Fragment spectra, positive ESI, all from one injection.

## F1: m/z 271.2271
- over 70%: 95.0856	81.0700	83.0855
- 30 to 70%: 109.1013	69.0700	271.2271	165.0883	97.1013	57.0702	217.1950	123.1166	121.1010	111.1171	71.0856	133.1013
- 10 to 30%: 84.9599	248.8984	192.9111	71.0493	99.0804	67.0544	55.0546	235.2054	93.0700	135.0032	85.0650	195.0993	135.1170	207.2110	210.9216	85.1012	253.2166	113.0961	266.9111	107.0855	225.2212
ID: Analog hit: 8-hydroxy-8-(3-octyloxiran-2-yl)octanoic acid | CCCCCCCCC1OC1C(O)CCCCCCC(=O)O | [M+H-H2O]+ | delta -26.0157 | -C2H2. Ion formula C16H31O3+. The scaffold is a hypothesis. Elutes at 2.4 min.
Peak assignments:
  55.0546 = C4H7+
  57.0702 = C4H9+
  67.0544 = C5H7+
  69.0700 = C5H9+
  71.0493 = C4H7O+
  71.0856 = C5H11+
  81.0700 = C6H9+
  83.0855 = C6H11+
  85.0650 = C5H9O+
  85.1012 = C6H13+
  93.0700 = C7H9+
  95.0856 = C7H11+
  97.1013 = C7H13+
  99.0804 = C6H11O+
  107.0855 = C8H11+
  109.1013 = C8H13+
  111.1171 = C8H15+
  121.1010 = C9H13+
  123.1166 = C9H15+
  133.1013 = C10H13+
  135.1170 = C10H15+
  207.2110 = C15H27+ (CH2O2 + H2O lost)
  217.1950 = C16H25+ (3 H2O lost)
  225.2212 = C15H29O+ (CH2O2 lost)
  235.2054 = C16H27O+ (2 H2O lost)
  253.2166 = C16H29O2+ (H2O lost)
  271.2271 = C16H31O3+ (precursor)

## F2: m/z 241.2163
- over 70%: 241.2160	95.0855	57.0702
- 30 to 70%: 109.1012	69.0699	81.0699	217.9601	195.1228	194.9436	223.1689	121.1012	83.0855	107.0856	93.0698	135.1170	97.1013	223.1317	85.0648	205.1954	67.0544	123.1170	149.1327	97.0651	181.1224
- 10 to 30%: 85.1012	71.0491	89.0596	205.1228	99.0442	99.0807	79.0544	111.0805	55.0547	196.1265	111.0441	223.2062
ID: Composition C15H29O2+; not identified further. Elutes at 2.8 min.
Peak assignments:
  55.0547 = C4H7+
  57.0702 = C4H9+
  67.0544 = C5H7+
  69.0699 = C5H9+
  71.0491 = C4H7O+
  79.0544 = C6H7+
  81.0699 = C6H9+
  83.0855 = C6H11+
  85.0648 = C5H9O+
  85.1012 = C6H13+
  93.0698 = C7H9+
  95.0855 = C7H11+
  97.0651 = C6H9O+
  97.1013 = C7H13+
  99.0442 = C5H7O2+
  99.0807 = C6H11O+
  107.0856 = C8H11+
  109.1012 = C8H13+
  111.0805 = C7H11O+
  121.1012 = C9H13+
  123.1170 = C9H15+
  205.1954 = C15H25+ (2 H2O lost)
  223.2062 = C15H27O+ (H2O lost)
  241.2160 = C15H29O2+ (precursor)

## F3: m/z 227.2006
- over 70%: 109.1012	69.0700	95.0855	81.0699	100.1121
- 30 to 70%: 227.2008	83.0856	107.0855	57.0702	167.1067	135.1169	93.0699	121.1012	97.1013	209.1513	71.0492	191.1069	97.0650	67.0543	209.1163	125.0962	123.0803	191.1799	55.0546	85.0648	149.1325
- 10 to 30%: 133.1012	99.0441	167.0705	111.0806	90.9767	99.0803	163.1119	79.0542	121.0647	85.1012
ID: C14H27O2+; most likely C14H26O2 as [M+H]+. No structure assigned. Elutes at 0.4 min.
Peak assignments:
  55.0546 = C4H7+
  57.0702 = C4H9+
  67.0543 = C5H7+
  69.0700 = C5H9+
  71.0492 = C4H7O+
  79.0542 = C6H7+
  81.0699 = C6H9+
  83.0856 = C6H11+
  85.0648 = C5H9O+
  85.1012 = C6H13+
  93.0699 = C7H9+
  95.0855 = C7H11+
  97.0650 = C6H9O+
  97.1013 = C7H13+
  99.0441 = C5H7O2+
  99.0803 = C6H11O+
  107.0855 = C8H11+
  109.1012 = C8H13+
  111.0806 = C7H11O+
  121.1012 = C9H13+
  123.0803 = C8H11O+
  125.0962 = C8H13O+
  149.1325 = C11H17+ (C3H10O2 lost)
  191.1799 = C14H23+ (2 H2O lost)
  227.2008 = C14H27O2+ (precursor)

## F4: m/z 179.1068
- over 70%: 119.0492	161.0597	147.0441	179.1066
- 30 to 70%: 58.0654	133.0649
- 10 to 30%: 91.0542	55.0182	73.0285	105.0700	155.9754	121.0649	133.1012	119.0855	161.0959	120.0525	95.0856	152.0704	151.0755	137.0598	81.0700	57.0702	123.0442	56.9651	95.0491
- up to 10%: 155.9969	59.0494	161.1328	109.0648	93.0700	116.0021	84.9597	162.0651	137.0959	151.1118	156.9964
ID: Composition C11H15O2+; not identified further. Elutes at 2.0 min.
Peak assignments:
  55.0182 = C3H3O+
  57.0702 = C4H9+
  59.0494 = C3H7O+
  73.0285 = C3H5O2+
  81.0700 = C6H9+ (C5H6O2 lost)
  91.0542 = C7H7+ (C4H8O2 lost)
  93.0700 = C7H9+ (C4H6O2 lost)
  95.0491 = C6H7O+ (C5H8O lost)
  95.0856 = C7H11+ (C4H4O2 lost)
  105.0700 = C8H9+ (C3H6O2 lost)
  109.0648 = C7H9O+ (C4H6O lost)
  119.0492 = C8H7O+ (C3H8O lost)
  119.0855 = C9H11+ (C2H4O2 lost)
  121.0649 = C8H9O+ (C3H6O lost)
  123.0442 = C7H7O2+ (C4H8 lost)
  133.0649 = C9H9O+ (C2H6O lost)
  133.1012 = C10H13+ (CH2O2 lost)
  137.0598 = C8H9O2+ (C3H6 lost)
  137.0959 = C9H13O+ (C2H2O lost)
  151.0755 = C9H11O2+ (C2H4 lost)
  151.1118 = C10H15O+ (CO lost)
  161.0959 = C11H13O+ (H2O lost)
  179.1066 = C11H15O2+ (precursor)

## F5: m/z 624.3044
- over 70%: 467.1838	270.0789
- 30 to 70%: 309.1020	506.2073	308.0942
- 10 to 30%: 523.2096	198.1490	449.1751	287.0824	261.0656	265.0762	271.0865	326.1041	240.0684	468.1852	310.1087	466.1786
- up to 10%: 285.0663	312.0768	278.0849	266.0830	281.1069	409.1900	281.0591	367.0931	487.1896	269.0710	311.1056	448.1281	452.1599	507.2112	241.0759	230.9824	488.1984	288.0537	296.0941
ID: Not annotated. Elutes at 4.1 min.

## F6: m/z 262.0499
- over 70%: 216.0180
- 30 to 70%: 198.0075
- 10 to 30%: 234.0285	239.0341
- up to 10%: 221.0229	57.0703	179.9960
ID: Unassigned. Elutes at 3.9 min.

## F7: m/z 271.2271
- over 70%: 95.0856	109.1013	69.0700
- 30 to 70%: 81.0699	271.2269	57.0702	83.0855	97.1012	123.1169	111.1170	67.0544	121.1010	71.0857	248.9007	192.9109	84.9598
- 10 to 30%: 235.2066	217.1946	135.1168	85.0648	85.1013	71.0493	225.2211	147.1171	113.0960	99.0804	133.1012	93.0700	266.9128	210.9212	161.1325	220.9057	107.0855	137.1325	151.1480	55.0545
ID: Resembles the [M+H]+ spectrum of FA 18:2;O (m/z 297.2424); the precursor differs by -C2H2. So [M+H]+ of C16H30O3. Treat the relationship as a lead only. Elutes at 0.7 min.
Peak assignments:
  55.0545 = C4H7+
  57.0702 = C4H9+
  67.0544 = C5H7+
  69.0700 = C5H9+
  71.0493 = C4H7O+
  71.0857 = C5H11+
  81.0699 = C6H9+
  83.0855 = C6H11+
  85.0648 = C5H9O+
  85.1013 = C6H13+
  93.0700 = C7H9+
  95.0856 = C7H11+
  97.1012 = C7H13+
  99.0804 = C6H11O+
  107.0855 = C8H11+
  109.1013 = C8H13+
  111.1170 = C8H15+
  113.0960 = C7H13O+
  121.1010 = C9H13+
  123.1169 = C9H15+
  133.1012 = C10H13+
  135.1168 = C10H15+
  137.1325 = C10H17+
  147.1171 = C11H15+
  217.1946 = C16H25+ (3 H2O lost)
  235.2066 = C16H27O+ (2 H2O lost)
  271.2269 = C16H31O3+ (precursor)

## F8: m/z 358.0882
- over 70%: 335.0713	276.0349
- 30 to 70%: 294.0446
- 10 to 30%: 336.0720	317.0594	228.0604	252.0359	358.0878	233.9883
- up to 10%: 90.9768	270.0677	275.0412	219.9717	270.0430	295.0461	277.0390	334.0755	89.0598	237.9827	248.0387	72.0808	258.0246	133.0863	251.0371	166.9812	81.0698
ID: No annotation. Elutes at 3.5 min.

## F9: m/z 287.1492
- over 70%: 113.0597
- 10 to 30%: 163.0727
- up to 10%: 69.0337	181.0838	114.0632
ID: Composition C14H23O6+; not identified further. This ion alone may not settle the call. Elutes at 3.2 min.
Peak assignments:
  69.0337 = C4H5O+
  113.0597 = C6H9O2+

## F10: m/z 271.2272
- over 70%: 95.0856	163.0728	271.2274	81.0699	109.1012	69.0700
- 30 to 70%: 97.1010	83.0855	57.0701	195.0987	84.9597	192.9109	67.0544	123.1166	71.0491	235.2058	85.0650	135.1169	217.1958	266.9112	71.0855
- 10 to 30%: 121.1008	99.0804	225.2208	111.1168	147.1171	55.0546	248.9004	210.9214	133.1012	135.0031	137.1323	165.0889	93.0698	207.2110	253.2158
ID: Composition C16H31O3+; not identified further. Elutes at 2.9 min.
Peak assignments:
  55.0546 = C4H7+
  57.0701 = C4H9+
  67.0544 = C5H7+
  69.0700 = C5H9+
  71.0491 = C4H7O+
  71.0855 = C5H11+
  81.0699 = C6H9+
  83.0855 = C6H11+
  85.0650 = C5H9O+
  93.0698 = C7H9+
  95.0856 = C7H11+
  97.1010 = C7H13+
  99.0804 = C6H11O+
  109.1012 = C8H13+
  111.1168 = C8H15+
  121.1008 = C9H13+
  123.1166 = C9H15+
  133.1012 = C10H13+
  135.1169 = C10H15+
  137.1323 = C10H17+
  147.1171 = C11H15+
  207.2110 = C15H27+ (CH2O2 + H2O lost)
  217.1958 = C16H25+ (3 H2O lost)
  225.2208 = C15H29O+ (CH2O2 lost)
  235.2058 = C16H27O+ (2 H2O lost)
  253.2158 = C16H29O2+ (H2O lost)
  271.2274 = C16H31O3+ (precursor)

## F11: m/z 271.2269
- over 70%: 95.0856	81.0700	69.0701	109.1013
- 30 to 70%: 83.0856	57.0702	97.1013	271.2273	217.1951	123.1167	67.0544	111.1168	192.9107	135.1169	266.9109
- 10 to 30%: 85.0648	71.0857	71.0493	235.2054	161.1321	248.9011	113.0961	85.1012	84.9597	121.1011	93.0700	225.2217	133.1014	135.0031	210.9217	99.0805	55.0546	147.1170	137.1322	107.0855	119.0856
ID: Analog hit: 8-hydroxy-8-(3-octyloxiran-2-yl)octanoic acid | CCCCCCCCC1OC1C(O)CCCCCCC(=O)O | [M+H-H2O]+ | delta -26.0157 | -C2H2. Ion formula C16H31O3+. The link is tentative. Elutes at 2.0 min.
Peak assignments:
  55.0546 = C4H7+
  57.0702 = C4H9+
  67.0544 = C5H7+
  69.0701 = C5H9+
  71.0493 = C4H7O+
  71.0857 = C5H11+
  81.0700 = C6H9+
  83.0856 = C6H11+
  85.0648 = C5H9O+
  85.1012 = C6H13+
  93.0700 = C7H9+
  95.0856 = C7H11+
  97.1013 = C7H13+
  99.0805 = C6H11O+
  107.0855 = C8H11+
  109.1013 = C8H13+
  111.1168 = C8H15+
  119.0856 = C9H11+
  121.1011 = C9H13+
  123.1167 = C9H15+
  133.1014 = C10H13+
  135.1169 = C10H15+
  137.1322 = C10H17+
  147.1170 = C11H15+
  217.1951 = C16H25+ (3 H2O lost)
  225.2217 = C15H29O+ (CH2O2 lost)
  235.2054 = C16H27O+ (2 H2O lost)
  271.2273 = C16H31O3+ (precursor)

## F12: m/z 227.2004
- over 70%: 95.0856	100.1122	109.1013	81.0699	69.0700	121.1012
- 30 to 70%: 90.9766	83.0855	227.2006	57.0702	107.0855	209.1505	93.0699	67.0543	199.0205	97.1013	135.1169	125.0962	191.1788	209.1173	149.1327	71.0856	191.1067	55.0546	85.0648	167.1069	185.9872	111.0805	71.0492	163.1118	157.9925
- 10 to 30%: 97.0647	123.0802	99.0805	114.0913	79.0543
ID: C14H27O2+; most likely C14H26O2 as [M+H]+. No structure assigned. Elutes at 1.8 min.
Peak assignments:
  55.0546 = C4H7+
  57.0702 = C4H9+
  67.0543 = C5H7+
  69.0700 = C5H9+
  71.0492 = C4H7O+
  71.0856 = C5H11+
  79.0543 = C6H7+
  81.0699 = C6H9+
  83.0855 = C6H11+
  85.0648 = C5H9O+
  93.0699 = C7H9+
  95.0856 = C7H11+
  97.0647 = C6H9O+
  97.1013 = C7H13+
  99.0805 = C6H11O+
  107.0855 = C8H11+
  109.1013 = C8H13+
  111.0805 = C7H11O+
  121.1012 = C9H13+
  123.0802 = C8H11O+
  125.0962 = C8H13O+
  149.1327 = C11H17+ (C3H10O2 lost)
  191.1788 = C14H23+ (2 H2O lost)
  227.2006 = C14H27O2+ (precursor)

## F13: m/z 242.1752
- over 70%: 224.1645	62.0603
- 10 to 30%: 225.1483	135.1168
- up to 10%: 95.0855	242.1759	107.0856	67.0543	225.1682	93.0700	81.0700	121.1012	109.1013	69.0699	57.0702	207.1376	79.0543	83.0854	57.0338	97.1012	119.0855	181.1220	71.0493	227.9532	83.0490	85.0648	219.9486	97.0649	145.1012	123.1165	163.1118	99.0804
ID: C13H24NO3+; most likely C13H23NO3 as [M+H]+. No structure assigned. Likely class: Organonitrogen compounds. Elutes at 3.7 min.
Peak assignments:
  57.0338 = C3H5O+
  57.0702 = C4H9+
  62.0603 = C2H8NO+
  67.0543 = C5H7+
  69.0699 = C5H9+
  79.0543 = C6H7+
  81.0700 = C6H9+
  83.0854 = C6H11+
  93.0700 = C7H9+
  95.0855 = C7H11+
  107.0856 = C8H11+
  109.1013 = C8H13+
  121.1012 = C9H13+
  135.1168 = C10H15+
  207.1376 = C13H19O2+ (H2O + NH3 lost)
  224.1645 = C13H22NO2+ (H2O lost)
  225.1483 = C13H21O3+ (NH3 lost)
  242.1759 = C13H24NO3+ (precursor)

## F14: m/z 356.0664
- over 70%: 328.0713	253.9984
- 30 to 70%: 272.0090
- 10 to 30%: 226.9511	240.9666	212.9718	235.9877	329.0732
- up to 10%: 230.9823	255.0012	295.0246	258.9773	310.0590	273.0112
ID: Unassigned. Elutes at 4.0 min.

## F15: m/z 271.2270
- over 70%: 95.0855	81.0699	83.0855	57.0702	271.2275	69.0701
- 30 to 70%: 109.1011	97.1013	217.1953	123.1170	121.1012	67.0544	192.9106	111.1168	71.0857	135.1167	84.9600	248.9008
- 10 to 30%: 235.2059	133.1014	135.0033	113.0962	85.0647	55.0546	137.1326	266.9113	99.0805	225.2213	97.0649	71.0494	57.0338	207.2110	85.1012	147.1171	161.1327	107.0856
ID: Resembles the [M+H]+ spectrum of FA 18:2;O (m/z 297.2424); the precursor differs by -C2H2. Formula C16H30O3, [M+H]+. The link is tentative. Elutes at 1.3 min.
Peak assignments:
  55.0546 = C4H7+
  57.0338 = C3H5O+
  57.0702 = C4H9+
  67.0544 = C5H7+
  69.0701 = C5H9+
  71.0494 = C4H7O+
  71.0857 = C5H11+
  81.0699 = C6H9+
  83.0855 = C6H11+
  85.0647 = C5H9O+
  85.1012 = C6H13+
  95.0855 = C7H11+
  97.0649 = C6H9O+
  97.1013 = C7H13+
  99.0805 = C6H11O+
  107.0856 = C8H11+
  109.1011 = C8H13+
  111.1168 = C8H15+
  113.0962 = C7H13O+
  121.1012 = C9H13+
  123.1170 = C9H15+
  133.1014 = C10H13+
  135.1167 = C10H15+
  137.1326 = C10H17+
  147.1171 = C11H15+
  217.1953 = C16H25+ (3 H2O lost)
  235.2059 = C16H27O+ (2 H2O lost)
  271.2275 = C16H31O3+ (precursor)

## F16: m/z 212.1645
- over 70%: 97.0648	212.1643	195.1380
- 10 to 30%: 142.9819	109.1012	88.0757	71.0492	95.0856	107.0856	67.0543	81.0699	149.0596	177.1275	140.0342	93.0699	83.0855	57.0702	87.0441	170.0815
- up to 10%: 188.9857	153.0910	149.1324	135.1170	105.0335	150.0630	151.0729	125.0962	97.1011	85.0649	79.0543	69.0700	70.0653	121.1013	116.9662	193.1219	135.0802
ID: Composition C12H22NO2+; not identified further. Elutes at 3.1 min.
Peak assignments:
  57.0702 = C4H9+
  67.0543 = C5H7+
  69.0700 = C5H9+
  70.0653 = C4H8N+
  71.0492 = C4H7O+
  79.0543 = C6H7+
  81.0699 = C6H9+
  83.0855 = C6H11+
  85.0649 = C5H9O+
  87.0441 = C4H7O2+
  88.0757 = C4H10NO+
  93.0699 = C7H9+
  95.0856 = C7H11+
  97.0648 = C6H9O+
  97.1011 = C7H13+
  105.0335 = C7H5O+
  107.0856 = C8H11+
  109.1012 = C8H13+
  121.1013 = C9H13+ (C3H9NO2 lost)
  125.0962 = C8H13O+ (C4H9NO lost)
  135.0802 = C9H11O+ (C3H11NO lost)
  135.1170 = C10H15+ (C2H7NO2 lost)
  149.1324 = C11H17+ (CH5NO2 lost)
  153.0910 = C9H13O2+ (C3H9N lost)
  177.1275 = C12H17O+ (H2O + NH3 lost)
  195.1380 = C12H19O2+ (NH3 lost)
  212.1643 = C12H22NO2+ (precursor)

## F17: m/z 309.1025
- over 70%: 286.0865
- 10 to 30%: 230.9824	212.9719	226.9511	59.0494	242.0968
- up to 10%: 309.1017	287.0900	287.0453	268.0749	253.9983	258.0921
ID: Unknown. Elutes at 3.7 min.

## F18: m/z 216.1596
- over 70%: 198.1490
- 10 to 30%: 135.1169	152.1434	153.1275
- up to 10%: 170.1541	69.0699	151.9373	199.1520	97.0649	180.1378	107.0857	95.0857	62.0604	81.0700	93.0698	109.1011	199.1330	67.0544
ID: Level 3: related to the [M+H]+ ion of a known compound, CCCC(C)CC(CN)CC(=O)O, with +CO (+27.9949 Da). Likely C11H21NO3, observed as [M+H]+. Treat the relationship as a lead only. Elutes at 3.8 min.
Peak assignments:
  67.0544 = C5H7+
  69.0699 = C5H9+
  81.0700 = C6H9+
  93.0698 = C7H9+
  95.0857 = C7H11+
  97.0649 = C6H9O+
  107.0857 = C8H11+
  109.1011 = C8H13+
  135.1169 = C10H15+ (CH7NO3 lost)
  152.1434 = C10H18N+ (CH2O2 + H2O lost)
  153.1275 = C10H17O+ (CH5NO2 lost)
  170.1541 = C10H20NO+ (CH2O2 lost)
  180.1378 = C11H18NO+ (2 H2O lost)
  198.1490 = C11H20NO2+ (H2O lost)
  199.1330 = C11H19O3+ (NH3 lost)

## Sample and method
Acquired on: Q Exactive
Run details: run type: standard; extract: ethyl acetate; method: C18 reverse phase, positive ESI, Q Exactive; material: altertoxin II
Dataset: Chemical and Genetic Fungal Diversity
Tags: LCMS, ALTERNARIA
